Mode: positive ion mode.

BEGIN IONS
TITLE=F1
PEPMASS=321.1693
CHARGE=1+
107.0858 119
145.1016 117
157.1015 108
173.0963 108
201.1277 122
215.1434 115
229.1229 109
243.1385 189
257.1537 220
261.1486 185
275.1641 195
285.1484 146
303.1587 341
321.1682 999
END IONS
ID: Likely formula C18H24O5 ([M+H]+, ion C18H25O5+). Estimated probability 0.88. Elutes at 479 s.
Annotated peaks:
- 107.0858: C8H11+
- 145.1016: C11H13+ loss of C7H12O5
- 157.1015: C12H13+ loss of C6H12O5
- 173.0963: C12H13O+ loss of C6H12O4
- 201.1277: C14H17O+ loss of C4H8O4
- 215.1434: C15H19O+ loss of C3H6O4
- 229.1229: C15H17O2+ loss of C3H8O3
- 243.1385: C16H19O2+ loss of C2H6O3
- 257.1537: C17H21O2+ loss of CH2O2 + H2O
- 261.1486: C16H21O3+ loss of C2H4O2
- 275.1641: C17H23O3+ loss of CH2O2
- 285.1484: C18H21O3+ loss of 2 H2O
- 303.1587: C18H23O4+ loss of H2O
- 321.1682: C18H25O5+ precursor

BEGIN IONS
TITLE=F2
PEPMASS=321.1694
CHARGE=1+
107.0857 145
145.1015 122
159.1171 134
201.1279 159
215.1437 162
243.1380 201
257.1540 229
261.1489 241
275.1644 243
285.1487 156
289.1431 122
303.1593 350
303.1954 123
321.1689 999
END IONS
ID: Likely formula C18H24O5 ([M+H]+, ion C18H25O5+). Estimated probability 0.89. Elutes at 492 s.
Annotated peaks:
- 107.0857: C8H11+
- 145.1015: C11H13+ loss of C7H12O5
- 159.1171: C12H15+ loss of C6H10O5
- 201.1279: C14H17O+ loss of C4H8O4
- 215.1437: C15H19O+ loss of C3H6O4
- 243.1380: C16H19O2+ loss of C2H6O3
- 257.1540: C17H21O2+ loss of CH2O2 + H2O
- 261.1489: C16H21O3+ loss of C2H4O2
- 275.1644: C17H23O3+ loss of CH2O2
- 285.1487: C18H21O3+ loss of 2 H2O
- 289.1431: C17H21O4+ loss of CH4O
- 303.1593: C18H23O4+ loss of H2O
- 321.1689: C18H25O5+ precursor

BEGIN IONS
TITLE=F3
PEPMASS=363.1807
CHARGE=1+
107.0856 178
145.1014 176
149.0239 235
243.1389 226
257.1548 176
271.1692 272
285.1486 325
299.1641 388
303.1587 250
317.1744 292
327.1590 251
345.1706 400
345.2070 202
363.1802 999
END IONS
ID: Likely formula C20H26O6 ([M+H]+, ion C20H27O6+). Estimated probability 0.93. Elutes at 488 s.
Annotated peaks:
- 107.0856: C8H11+
- 145.1014: C11H13+
- 149.0239: C8H5O3+
- 243.1389: C16H19O2+ loss of C4H8O4
- 257.1548: C17H21O2+ loss of C3H6O4
- 271.1692: C18H23O2+ loss of C2H4O4
- 285.1486: C18H21O3+ loss of C2H6O3
- 299.1641: C19H23O3+ loss of CH2O2 + H2O
- 303.1587: C18H23O4+ loss of C2H4O2
- 317.1744: C19H25O4+ loss of CH2O2
- 327.1590: C20H23O4+ loss of 2 H2O
- 345.1706: C20H25O5+ loss of H2O
- 363.1802: C20H27O6+ precursor

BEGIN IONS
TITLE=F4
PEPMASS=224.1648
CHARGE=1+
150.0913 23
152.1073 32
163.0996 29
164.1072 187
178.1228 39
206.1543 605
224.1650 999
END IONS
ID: Likely formula C13H21NO2 ([M+H]+, ion C13H22NO2+). Estimated probability 0.86. Elutes at 483 s.
Annotated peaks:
- 152.1073: C9H14NO+ loss of C4H8O
- 164.1072: C10H14NO+ loss of C3H8O
- 178.1228: C11H16NO+ loss of C2H6O
- 206.1543: C13H20NO+ loss of H2O
- 224.1650: C13H22NO2+ precursor

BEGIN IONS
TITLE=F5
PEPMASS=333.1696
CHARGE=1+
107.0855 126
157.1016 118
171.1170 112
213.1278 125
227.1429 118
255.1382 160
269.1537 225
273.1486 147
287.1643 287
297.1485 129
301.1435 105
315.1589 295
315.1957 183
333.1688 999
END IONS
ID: Composition C19H25O5+; not identified further. Estimated probability 1.00. Elutes at 484 s.
Annotated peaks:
- 107.0855: C8H11+
- 157.1016: C12H13+ loss of C7H12O5
- 171.1170: C13H15+ loss of C6H10O5
- 213.1278: C15H17O+ loss of C4H8O4
- 227.1429: C16H19O+ loss of C3H6O4
- 255.1382: C17H19O2+ loss of C2H6O3
- 269.1537: C18H21O2+ loss of CH2O2 + H2O
- 273.1486: C17H21O3+ loss of C2H4O2
- 287.1643: C18H23O3+ loss of CH2O2
- 297.1485: C19H21O3+ loss of 2 H2O
- 301.1435: C18H21O4+ loss of CH4O
- 315.1589: C19H23O4+ loss of H2O
- 333.1688: C19H25O5+ precursor

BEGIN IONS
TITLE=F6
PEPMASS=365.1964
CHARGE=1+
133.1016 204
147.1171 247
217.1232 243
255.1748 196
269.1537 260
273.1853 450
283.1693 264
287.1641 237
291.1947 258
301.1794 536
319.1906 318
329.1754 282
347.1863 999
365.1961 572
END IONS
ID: Composition C20H29O6+; not identified further. Estimated probability 1.00. Elutes at 487 s.
Annotated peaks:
- 133.1016: C10H13+
- 147.1171: C11H15+
- 217.1232: C14H17O2+ loss of C6H12O4
- 255.1748: C18H23O+ loss of C2H6O5
- 269.1537: C18H21O2+ loss of C2H8O4
- 273.1853: C18H25O2+ loss of C2H4O4
- 283.1693: C19H23O2+ loss of CH6O4
- 287.1641: C18H23O3+ loss of C2H6O3
- 301.1794: C19H25O3+ loss of CH2O2 + H2O
- 319.1906: C19H27O4+ loss of CH2O2
- 329.1754: C20H25O4+ loss of 2 H2O
- 347.1863: C20H27O5+ loss of H2O
- 365.1961: C20H29O6+ precursor

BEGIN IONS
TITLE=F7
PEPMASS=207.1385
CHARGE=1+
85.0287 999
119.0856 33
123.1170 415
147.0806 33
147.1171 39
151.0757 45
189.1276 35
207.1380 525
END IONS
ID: Composition C13H19O2+; not identified further. Estimated probability 1.00. Elutes at 480 s.
Candidates, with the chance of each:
- 0.07 CC(O)=CC(=O)C1=C(C)C=CCC1(C)C as [M+H]+ (in silico)
- 0.03 CC(=O)CC(=O)C1=C(C)CC(O)CC1(C)C as [M+H-H2O]+
- 0.90 something else
Annotated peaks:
- 85.0287: C4H5O2+ loss of C9H14
- 123.1170: C9H15+ loss of C4H4O2
- 151.0757: C9H11O2+ loss of C4H8
- 207.1380: C13H19O2+ precursor

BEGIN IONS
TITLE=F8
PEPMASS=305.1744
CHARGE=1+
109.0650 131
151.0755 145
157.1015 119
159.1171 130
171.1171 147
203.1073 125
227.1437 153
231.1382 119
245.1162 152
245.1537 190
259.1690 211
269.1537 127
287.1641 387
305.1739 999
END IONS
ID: Composition C18H25O4+; not identified further. Estimated probability 1.00. Elutes at 483 s.
Annotated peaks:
- 109.0650: C7H9O+ loss of C11H16O3
- 151.0755: C9H11O2+ loss of C9H14O2
- 157.1015: C12H13+ loss of C6H12O4
- 159.1171: C12H15+ loss of C6H10O4
- 171.1171: C13H15+ loss of C5H10O4
- 203.1073: C13H15O2+ loss of C5H10O2
- 227.1437: C16H19O+ loss of C2H6O3
- 231.1382: C15H19O2+ loss of C3H6O2
- 245.1537: C16H21O2+ loss of C2H4O2
- 259.1690: C17H23O2+ loss of CH2O2
- 269.1537: C18H21O2+ loss of 2 H2O
- 287.1641: C18H23O3+ loss of H2O
- 305.1739: C18H25O4+ precursor

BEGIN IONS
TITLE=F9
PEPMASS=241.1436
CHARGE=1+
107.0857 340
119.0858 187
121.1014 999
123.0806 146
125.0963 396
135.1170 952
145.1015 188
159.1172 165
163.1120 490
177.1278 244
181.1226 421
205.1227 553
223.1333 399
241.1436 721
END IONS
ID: Likely formula C13H20O4 ([M+H]+, ion C13H21O4+). Estimated probability 0.96. Elutes at 484 s.
Annotated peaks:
- 107.0857: C8H11+ loss of C5H10O4
- 119.0858: C9H11+ loss of C4H10O4
- 121.1014: C9H13+ loss of C4H8O4
- 123.0806: C8H11O+ loss of C5H10O3
- 125.0963: C8H13O+ loss of C5H8O3
- 135.1170: C10H15+ loss of C3H6O4
- 145.1015: C11H13+ loss of C2H8O4
- 159.1172: C12H15+ loss of CH6O4
- 163.1120: C11H15O+ loss of C2H6O3
- 177.1278: C12H17O+ loss of CH2O2 + H2O
- 181.1226: C11H17O2+ loss of C2H4O2
- 205.1227: C13H17O2+ loss of 2 H2O
- 223.1333: C13H19O3+ loss of H2O
- 241.1436: C13H21O4+ precursor

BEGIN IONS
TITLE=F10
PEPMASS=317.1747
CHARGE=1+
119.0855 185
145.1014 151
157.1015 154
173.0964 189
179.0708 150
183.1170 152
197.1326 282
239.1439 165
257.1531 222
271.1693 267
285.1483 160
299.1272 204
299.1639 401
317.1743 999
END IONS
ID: Composition C19H25O4+; not identified further. Estimated probability 1.00. Elutes at 487 s.
Annotated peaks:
- 119.0855: C9H11+ loss of C10H14O4
- 145.1014: C11H13+ loss of C8H12O4
- 157.1015: C12H13+ loss of C7H12O4
- 173.0964: C12H13O+ loss of C7H12O3
- 179.0708: C10H11O3+ loss of C9H14O
- 183.1170: C14H15+ loss of C5H10O4
- 197.1326: C15H17+ loss of C4H8O4
- 239.1439: C17H19O+ loss of C2H6O3
- 257.1531: C17H21O2+ loss of C2H4O2
- 271.1693: C18H23O2+ loss of CH2O2
- 285.1483: C18H21O3+ loss of CH4O
- 299.1639: C19H23O3+ loss of H2O
- 317.1743: C19H25O4+ precursor

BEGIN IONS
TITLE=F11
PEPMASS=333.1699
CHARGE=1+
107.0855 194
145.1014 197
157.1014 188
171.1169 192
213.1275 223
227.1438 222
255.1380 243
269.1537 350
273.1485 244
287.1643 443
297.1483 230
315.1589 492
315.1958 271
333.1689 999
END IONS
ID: Composition C19H25O5+; not identified further. Estimated probability 1.00. Elutes at 478 s.
Annotated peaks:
- 107.0855: C8H11+
- 145.1014: C11H13+ loss of C8H12O5
- 157.1014: C12H13+ loss of C7H12O5
- 171.1169: C13H15+ loss of C6H10O5
- 213.1275: C15H17O+ loss of C4H8O4
- 227.1438: C16H19O+ loss of C3H6O4
- 255.1380: C17H19O2+ loss of C2H6O3
- 269.1537: C18H21O2+ loss of CH2O2 + H2O
- 273.1485: C17H21O3+ loss of C2H4O2
- 287.1643: C18H23O3+ loss of CH2O2
- 297.1483: C19H21O3+ loss of 2 H2O
- 315.1589: C19H23O4+ loss of H2O
- 333.1689: C19H25O5+ precursor

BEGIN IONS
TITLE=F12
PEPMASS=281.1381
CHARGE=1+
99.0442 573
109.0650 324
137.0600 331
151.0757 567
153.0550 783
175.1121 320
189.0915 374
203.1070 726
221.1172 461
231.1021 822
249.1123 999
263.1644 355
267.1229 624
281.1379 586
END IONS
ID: Likely formula C15H20O5 ([M+H]+, ion C15H21O5+). Estimated probability 0.88. Elutes at 477 s.
Annotated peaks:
- 99.0442: C5H7O2+ loss of C10H14O3
- 109.0650: C7H9O+ loss of C8H12O4
- 137.0600: C8H9O2+ loss of C7H12O3
- 151.0757: C9H11O2+ loss of C6H10O3
- 153.0550: C8H9O3+ loss of C7H12O2
- 175.1121: C12H15O+ loss of C3H6O4
- 189.0915: C12H13O2+ loss of C3H8O3
- 203.1070: C13H15O2+ loss of C2H6O3
- 221.1172: C13H17O3+ loss of C2H4O2
- 231.1021: C14H15O3+ loss of CH6O2
- 249.1123: C14H17O4+ loss of CH4O
- 267.1229: C14H19O5+ loss of CH2
- 281.1379: C15H21O5+ precursor

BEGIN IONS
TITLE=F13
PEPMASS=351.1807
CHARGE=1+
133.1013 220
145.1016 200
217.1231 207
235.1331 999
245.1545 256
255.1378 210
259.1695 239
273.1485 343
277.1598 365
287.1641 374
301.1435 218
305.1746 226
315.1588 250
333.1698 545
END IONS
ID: Likely formula C19H26O6 ([M+H]+, ion C19H27O6+). Estimated probability 0.87. Elutes at 482 s.
Annotated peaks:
- 133.1013: C10H13+
- 145.1016: C11H13+
- 217.1231: C14H17O2+ loss of C5H10O4
- 235.1331: C14H19O3+ loss of C5H8O3
- 245.1545: C16H21O2+ loss of C3H6O4
- 255.1378: C17H19O2+ loss of C2H8O4
- 259.1695: C17H23O2+ loss of C2H4O4
- 273.1485: C17H21O3+ loss of C2H6O3
- 287.1641: C18H23O3+ loss of CH2O2 + H2O
- 301.1435: C18H21O4+ loss of CH6O2
- 305.1746: C18H25O4+ loss of CH2O2
- 315.1588: C19H23O4+ loss of 2 H2O
- 333.1698: C19H25O5+ loss of H2O

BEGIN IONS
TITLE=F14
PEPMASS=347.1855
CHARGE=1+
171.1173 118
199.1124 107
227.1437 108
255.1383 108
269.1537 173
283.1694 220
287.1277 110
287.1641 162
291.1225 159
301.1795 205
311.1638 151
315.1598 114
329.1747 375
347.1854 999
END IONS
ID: Composition C20H27O5+; not identified further. Estimated probability 0.99. Elutes at 482 s.
Annotated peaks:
- 171.1173: C13H15+ loss of C7H12O5
- 199.1124: C14H15O+ loss of C6H12O4
- 227.1437: C16H19O+ loss of C4H8O4
- 255.1383: C17H19O2+ loss of C3H8O3
- 269.1537: C18H21O2+ loss of C2H6O3
- 283.1694: C19H23O2+ loss of CH2O2 + H2O
- 287.1277: C17H19O4+ loss of C3H8O
- 287.1641: C18H23O3+ loss of C2H4O2
- 291.1225: C16H19O5+ loss of C4H8
- 301.1795: C19H25O3+ loss of CH2O2
- 311.1638: C20H23O3+ loss of 2 H2O
- 315.1598: C19H23O4+ loss of CH4O
- 329.1747: C20H25O4+ loss of H2O
- 347.1854: C20H27O5+ precursor

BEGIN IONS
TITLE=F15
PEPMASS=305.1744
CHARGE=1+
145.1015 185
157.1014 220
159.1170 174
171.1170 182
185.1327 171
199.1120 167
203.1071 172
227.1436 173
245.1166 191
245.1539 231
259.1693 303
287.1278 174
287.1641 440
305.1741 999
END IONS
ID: Composition C18H25O4+; not identified further. Estimated probability 1.00. Elutes at 489 s.
Annotated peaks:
- 145.1015: C11H13+ loss of C7H12O4
- 157.1014: C12H13+ loss of C6H12O4
- 159.1170: C12H15+ loss of C6H10O4
- 171.1170: C13H15+ loss of C5H10O4
- 185.1327: C14H17+ loss of C4H8O4
- 199.1120: C14H15O+ loss of C4H10O3
- 203.1071: C13H15O2+ loss of C5H10O2
- 227.1436: C16H19O+ loss of C2H6O3
- 245.1166: C15H17O3+ loss of C3H8O
- 245.1539: C16H21O2+ loss of C2H4O2
- 259.1693: C17H23O2+ loss of CH2O2
- 287.1641: C18H23O3+ loss of H2O
- 305.1741: C18H25O4+ precursor

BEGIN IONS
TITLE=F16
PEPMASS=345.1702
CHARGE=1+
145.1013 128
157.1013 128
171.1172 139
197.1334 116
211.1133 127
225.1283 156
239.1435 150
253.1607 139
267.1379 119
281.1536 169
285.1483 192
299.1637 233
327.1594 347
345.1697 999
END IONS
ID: Composition C20H25O5+; not identified further. Estimated probability 1.00. Elutes at 477 s.
Annotated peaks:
- 145.1013: C11H13+
- 157.1013: C12H13+ loss of C8H12O5
- 171.1172: C13H15+ loss of C7H10O5
- 197.1334: C15H17+ loss of C5H8O5
- 225.1283: C16H17O+ loss of C4H8O4
- 239.1435: C17H19O+ loss of C3H6O4
- 267.1379: C18H19O2+ loss of C2H6O3
- 281.1536: C19H21O2+ loss of CH2O2 + H2O
- 285.1483: C18H21O3+ loss of C2H4O2
- 299.1637: C19H23O3+ loss of CH2O2
- 327.1594: C20H23O4+ loss of H2O
- 345.1697: C20H25O5+ precursor

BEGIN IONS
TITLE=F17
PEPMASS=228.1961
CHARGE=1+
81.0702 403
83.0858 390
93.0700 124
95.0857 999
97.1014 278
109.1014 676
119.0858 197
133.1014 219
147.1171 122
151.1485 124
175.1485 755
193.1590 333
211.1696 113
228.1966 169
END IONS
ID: Composition C13H26NO2+; not identified further. Class: Fatty Acyls. Estimated probability 1.00. Elutes at 490 s.
Annotated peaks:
- 81.0702: C6H9+ loss of C7H17NO2
- 83.0858: C6H11+ loss of C7H15NO2
- 93.0700: C7H9+ loss of C6H17NO2
- 95.0857: C7H11+ loss of C6H15NO2
- 97.1014: C7H13+ loss of C6H13NO2
- 109.1014: C8H13+ loss of C5H13NO2
- 119.0858: C9H11+ loss of C4H15NO2
- 133.1014: C10H13+ loss of C3H13NO2
- 147.1171: C11H15+ loss of C2H11NO2
- 151.1485: C11H19+ loss of C2H7NO2
- 175.1485: C13H19+ loss of 2 H2O + NH3
- 193.1590: C13H21O+ loss of H2O + NH3
- 211.1696: C13H23O2+ loss of NH3
- 228.1966: C13H26NO2+ precursor

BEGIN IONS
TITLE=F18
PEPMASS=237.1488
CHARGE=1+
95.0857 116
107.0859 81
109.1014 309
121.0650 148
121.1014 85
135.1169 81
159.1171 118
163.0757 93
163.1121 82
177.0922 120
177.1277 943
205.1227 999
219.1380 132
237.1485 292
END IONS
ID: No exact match. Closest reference: Methyl jasmonate, CCC=CCC1C(=O)CCC1CC(=O)OC ([M+H]+ 225.1485), shifted by +12.0000 (+C). Formula C14H20O3, [M+H]+. The scaffold is a hypothesis. Elutes at 491 s.
Annotated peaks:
- 95.0857: C7H11+ loss of C7H10O3
- 107.0859: C8H11+ loss of C6H10O3
- 109.1014: C8H13+ loss of C6H8O3
- 121.0650: C8H9O+ loss of C6H12O2
- 121.1014: C9H13+ loss of C5H8O3
- 135.1169: C10H15+ loss of C4H6O3
- 159.1171: C12H15+ loss of C2H6O3
- 163.0757: C10H11O2+ loss of C4H10O
- 163.1121: C11H15O+ loss of C3H6O2
- 177.0922: C11H13O2+ loss of C3H8O
- 177.1277: C12H17O+ loss of C2H4O2
- 205.1227: C13H17O2+ loss of CH4O
- 219.1380: C14H19O2+ loss of H2O
- 237.1485: C14H21O3+ precursor

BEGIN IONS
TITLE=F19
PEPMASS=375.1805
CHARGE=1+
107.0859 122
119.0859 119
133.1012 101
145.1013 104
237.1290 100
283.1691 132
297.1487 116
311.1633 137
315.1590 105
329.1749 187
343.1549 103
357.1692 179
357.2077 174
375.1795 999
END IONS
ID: Composition C21H27O6+; not identified further. Estimated probability 1.00. Elutes at 485 s.
Annotated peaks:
- 107.0859: C8H11+
- 119.0859: C9H11+
- 133.1012: C10H13+
- 145.1013: C11H13+
- 283.1691: C19H23O2+ loss of C2H4O4
- 297.1487: C19H21O3+ loss of C2H6O3
- 315.1590: C19H23O4+ loss of C2H4O2
- 329.1749: C20H25O4+ loss of CH2O2
- 343.1549: C20H23O5+ loss of CH4O
- 357.1692: C21H25O5+ loss of H2O
- 375.1795: C21H27O6+ precursor

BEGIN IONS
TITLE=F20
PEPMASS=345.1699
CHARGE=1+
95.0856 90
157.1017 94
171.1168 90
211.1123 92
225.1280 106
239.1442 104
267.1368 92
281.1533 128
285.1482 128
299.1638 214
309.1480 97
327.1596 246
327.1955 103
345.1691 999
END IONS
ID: Composition C20H25O5+; not identified further. Estimated probability 1.00. Elutes at 486 s.
Annotated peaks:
- 95.0856: C7H11+
- 157.1017: C12H13+ loss of C8H12O5
- 171.1168: C13H15+ loss of C7H10O5
- 211.1123: C15H15O+ loss of C5H10O4
- 225.1280: C16H17O+ loss of C4H8O4
- 239.1442: C17H19O+ loss of C3H6O4
- 281.1533: C19H21O2+ loss of CH2O2 + H2O
- 285.1482: C18H21O3+ loss of C2H4O2
- 299.1638: C19H23O3+ loss of CH2O2
- 309.1480: C20H21O3+ loss of 2 H2O
- 327.1596: C20H23O4+ loss of H2O
- 345.1691: C20H25O5+ precursor

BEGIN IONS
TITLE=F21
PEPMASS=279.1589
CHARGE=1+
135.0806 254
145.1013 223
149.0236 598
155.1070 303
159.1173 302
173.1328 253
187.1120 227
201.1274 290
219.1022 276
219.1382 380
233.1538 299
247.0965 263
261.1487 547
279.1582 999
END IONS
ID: Likely formula C16H22O4 ([M+H]+, ion C16H23O4+). Estimated probability 0.83. Elutes at 488 s.
Annotated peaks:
- 135.0806: C9H11O+ loss of C7H12O3
- 145.1013: C11H13+ loss of C5H10O4
- 149.0236: C8H5O3+ loss of C8H18O
- 155.1070: C9H15O2+ loss of C7H8O2
- 159.1173: C12H15+ loss of C4H8O4
- 173.1328: C13H17+ loss of C3H6O4
- 187.1120: C13H15O+ loss of C3H8O3
- 201.1274: C14H17O+ loss of C2H6O3
- 219.1022: C13H15O3+ loss of C3H8O
- 219.1382: C14H19O2+ loss of C2H4O2
- 233.1538: C15H21O2+ loss of CH2O2
- 261.1487: C16H21O3+ loss of H2O
- 279.1582: C16H23O4+ precursor

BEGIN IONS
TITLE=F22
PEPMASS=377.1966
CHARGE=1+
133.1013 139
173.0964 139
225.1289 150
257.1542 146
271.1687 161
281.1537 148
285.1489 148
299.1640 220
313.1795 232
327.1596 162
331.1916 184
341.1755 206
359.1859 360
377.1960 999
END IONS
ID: Likely formula C21H28O6 ([M+H]+, ion C21H29O6+). Class: Prenol lipids. Estimated probability 0.87. Elutes at 480 s.
Annotated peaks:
- 133.1013: C10H13+
- 173.0964: C12H13O+
- 257.1542: C17H21O2+ loss of C4H8O4
- 271.1687: C18H23O2+ loss of C3H6O4
- 281.1537: C19H21O2+ loss of C2H8O4
- 285.1489: C18H21O3+ loss of C3H8O3
- 299.1640: C19H23O3+ loss of C2H6O3
- 313.1795: C20H25O3+ loss of CH2O2 + H2O
- 327.1596: C20H23O4+ loss of CH6O2
- 331.1916: C20H27O4+ loss of CH2O2
- 341.1755: C21H25O4+ loss of 2 H2O
- 359.1859: C21H27O5+ loss of H2O
- 377.1960: C21H29O6+ precursor

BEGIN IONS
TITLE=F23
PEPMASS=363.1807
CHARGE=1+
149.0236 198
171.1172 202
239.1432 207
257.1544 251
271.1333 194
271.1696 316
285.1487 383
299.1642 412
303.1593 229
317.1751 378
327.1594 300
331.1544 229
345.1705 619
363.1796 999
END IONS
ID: Composition C20H27O6+; not identified further. Estimated probability 1.00. Elutes at 481 s.
Annotated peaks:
- 149.0236: C8H5O3+
- 171.1172: C13H15+ loss of C7H12O6
- 239.1432: C17H19O+ loss of C3H8O5
- 257.1544: C17H21O2+ loss of C3H6O4
- 271.1333: C17H19O3+ loss of C3H8O3
- 271.1696: C18H23O2+ loss of C2H4O4
- 285.1487: C18H21O3+ loss of C2H6O3
- 299.1642: C19H23O3+ loss of CH2O2 + H2O
- 303.1593: C18H23O4+ loss of C2H4O2
- 317.1751: C19H25O4+ loss of CH2O2
- 327.1594: C20H23O4+ loss of 2 H2O
- 331.1544: C19H23O5+ loss of CH4O
- 345.1705: C20H25O5+ loss of H2O
- 363.1796: C20H27O6+ precursor

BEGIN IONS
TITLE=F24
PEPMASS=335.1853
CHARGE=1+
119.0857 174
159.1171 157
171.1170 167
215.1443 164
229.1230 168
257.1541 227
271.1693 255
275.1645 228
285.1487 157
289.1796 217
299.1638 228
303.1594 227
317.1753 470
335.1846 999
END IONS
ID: Composition C19H27O5+; not identified further. Estimated probability 1.00. Elutes at 490 s.
Annotated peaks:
- 119.0857: C9H11+
- 159.1171: C12H15+ loss of C7H12O5
- 171.1170: C13H15+ loss of C6H12O5
- 215.1443: C15H19O+ loss of C4H8O4
- 229.1230: C15H17O2+ loss of C4H10O3
- 257.1541: C17H21O2+ loss of C2H6O3
- 271.1693: C18H23O2+ loss of CH2O2 + H2O
- 275.1645: C17H23O3+ loss of C2H4O2
- 285.1487: C18H21O3+ loss of CH6O2
- 289.1796: C18H25O3+ loss of CH2O2
- 299.1638: C19H23O3+ loss of 2 H2O
- 303.1594: C18H23O4+ loss of CH4O
- 317.1753: C19H25O4+ loss of H2O
- 335.1846: C19H27O5+ precursor

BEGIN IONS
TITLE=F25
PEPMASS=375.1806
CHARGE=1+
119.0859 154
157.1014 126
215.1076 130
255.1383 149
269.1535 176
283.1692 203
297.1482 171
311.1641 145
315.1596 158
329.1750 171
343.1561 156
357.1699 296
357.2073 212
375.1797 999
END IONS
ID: Composition C21H27O6+; not identified further. Estimated probability 1.00. Elutes at 493 s.
Annotated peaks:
- 119.0859: C9H11+
- 157.1014: C12H13+
- 215.1076: C14H15O2+ loss of C7H12O4
- 255.1383: C17H19O2+ loss of C4H8O4
- 269.1535: C18H21O2+ loss of C3H6O4
- 283.1692: C19H23O2+ loss of C2H4O4
- 297.1482: C19H21O3+ loss of C2H6O3
- 311.1641: C20H23O3+ loss of CH2O2 + H2O
- 315.1596: C19H23O4+ loss of C2H4O2
- 329.1750: C20H25O4+ loss of CH2O2
- 357.1699: C21H25O5+ loss of H2O
- 375.1797: C21H27O6+ precursor

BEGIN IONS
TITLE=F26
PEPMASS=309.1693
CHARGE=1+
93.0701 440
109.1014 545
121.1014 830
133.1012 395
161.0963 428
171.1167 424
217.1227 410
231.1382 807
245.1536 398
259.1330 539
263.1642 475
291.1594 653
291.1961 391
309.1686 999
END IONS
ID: Composition C17H25O5+; not identified further. Estimated probability 1.00. Elutes at 479 s.
Annotated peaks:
- 93.0701: C7H9+
- 109.1014: C8H13+
- 121.1014: C9H13+ loss of C8H12O5
- 133.1012: C10H13+ loss of C7H12O5
- 161.0963: C11H13O+ loss of C6H12O4
- 171.1167: C13H15+ loss of C4H10O5
- 217.1227: C14H17O2+ loss of C3H8O3
- 231.1382: C15H19O2+ loss of C2H6O3
- 245.1536: C16H21O2+ loss of CH2O2 + H2O
- 259.1330: C16H19O3+ loss of CH6O2
- 263.1642: C16H23O3+ loss of CH2O2
- 291.1594: C17H23O4+ loss of H2O
- 309.1686: C17H25O5+ precursor

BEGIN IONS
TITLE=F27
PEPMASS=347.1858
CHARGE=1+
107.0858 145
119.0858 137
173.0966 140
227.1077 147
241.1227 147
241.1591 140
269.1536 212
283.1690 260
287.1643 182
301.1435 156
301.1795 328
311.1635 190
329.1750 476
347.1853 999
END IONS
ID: Composition C20H27O5+; not identified further. Estimated probability 0.99. Elutes at 476 s.
Annotated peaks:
- 107.0858: C8H11+
- 119.0858: C9H11+
- 173.0966: C12H13O+ loss of C8H14O4
- 227.1077: C15H15O2+ loss of C5H12O3
- 241.1227: C16H17O2+ loss of C4H10O3
- 241.1591: C17H21O+ loss of C3H6O4
- 269.1536: C18H21O2+ loss of C2H6O3
- 283.1690: C19H23O2+ loss of CH2O2 + H2O
- 287.1643: C18H23O3+ loss of C2H4O2
- 301.1435: C18H21O4+ loss of C2H6O
- 301.1795: C19H25O3+ loss of CH2O2
- 311.1635: C20H23O3+ loss of 2 H2O
- 329.1750: C20H25O4+ loss of H2O
- 347.1853: C20H27O5+ precursor

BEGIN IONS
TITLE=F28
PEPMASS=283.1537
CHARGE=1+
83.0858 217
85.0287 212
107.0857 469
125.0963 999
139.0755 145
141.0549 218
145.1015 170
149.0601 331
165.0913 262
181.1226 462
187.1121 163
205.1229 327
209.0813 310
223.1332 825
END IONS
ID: Composition C15H23O5+; not identified further. Estimated probability 1.00. Elutes at 477 s.
Annotated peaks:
- 83.0858: C6H11+
- 85.0287: C4H5O2+ loss of C11H18O3
- 107.0857: C8H11+ loss of C7H12O5
- 125.0963: C8H13O+ loss of C7H10O4
- 139.0755: C8H11O2+ loss of C7H12O3
- 141.0549: C7H9O3+ loss of C8H14O2
- 145.1015: C11H13+ loss of C4H10O5
- 149.0601: C9H9O2+ loss of C6H14O3
- 165.0913: C10H13O2+ loss of C5H10O3
- 181.1226: C11H17O2+ loss of C4H6O3
- 187.1121: C13H15O+ loss of C2H8O4
- 205.1229: C13H17O2+ loss of C2H6O3
- 209.0813: C11H13O4+ loss of C4H10O
- 223.1332: C13H19O3+ loss of C2H4O2

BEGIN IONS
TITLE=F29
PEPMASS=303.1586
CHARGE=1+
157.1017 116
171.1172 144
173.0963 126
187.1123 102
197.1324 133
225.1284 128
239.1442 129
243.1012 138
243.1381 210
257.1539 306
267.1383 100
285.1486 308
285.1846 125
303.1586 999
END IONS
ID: Composition C18H23O4+; not identified further. Estimated probability 1.00. Elutes at 477 s.
Annotated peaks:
- 157.1017: C12H13+ loss of C6H10O4
- 171.1172: C13H15+ loss of C5H8O4
- 173.0963: C12H13O+ loss of C6H10O3
- 187.1123: C13H15O+ loss of C5H8O3
- 197.1324: C15H17+ loss of C3H6O4
- 225.1284: C16H17O+ loss of C2H6O3
- 239.1442: C17H19O+ loss of CH2O2 + H2O
- 243.1012: C15H15O3+ loss of C3H8O
- 243.1381: C16H19O2+ loss of C2H4O2
- 257.1539: C17H21O2+ loss of CH2O2
- 267.1383: C18H19O2+ loss of 2 H2O
- 285.1486: C18H21O3+ loss of H2O
- 303.1586: C18H23O4+ precursor

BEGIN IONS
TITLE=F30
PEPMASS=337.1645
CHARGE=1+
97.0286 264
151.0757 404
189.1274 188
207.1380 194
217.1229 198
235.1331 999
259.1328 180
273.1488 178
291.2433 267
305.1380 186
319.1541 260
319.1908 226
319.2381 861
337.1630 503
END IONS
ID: Composition C18H25O6+; not identified further. This ion alone may not settle the call. Estimated probability 0.97. Elutes at 477 s.
Annotated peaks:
- 97.0286: C5H5O2+
- 151.0757: C9H11O2+ loss of C9H14O4
- 189.1274: C13H17O+ loss of C5H8O5
- 207.1380: C13H19O2+ loss of C5H6O4
- 217.1229: C14H17O2+ loss of C4H8O4
- 235.1331: C14H19O3+ loss of C4H6O3
- 259.1328: C16H19O3+ loss of C2H6O3
- 273.1488: C17H21O3+ loss of CH2O2 + H2O
- 305.1380: C17H21O5+ loss of CH4O
- 319.1541: C18H23O5+ loss of H2O
- 337.1630: C18H25O6+ precursor

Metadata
Source given for the study: environmental samples
Instrument: Q-Exactive
Preparation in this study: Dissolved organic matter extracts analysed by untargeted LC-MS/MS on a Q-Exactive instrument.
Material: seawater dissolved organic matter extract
Method: Q-Exactive LC-MS/MS
Project: DOM Scripps Pier - 02162016
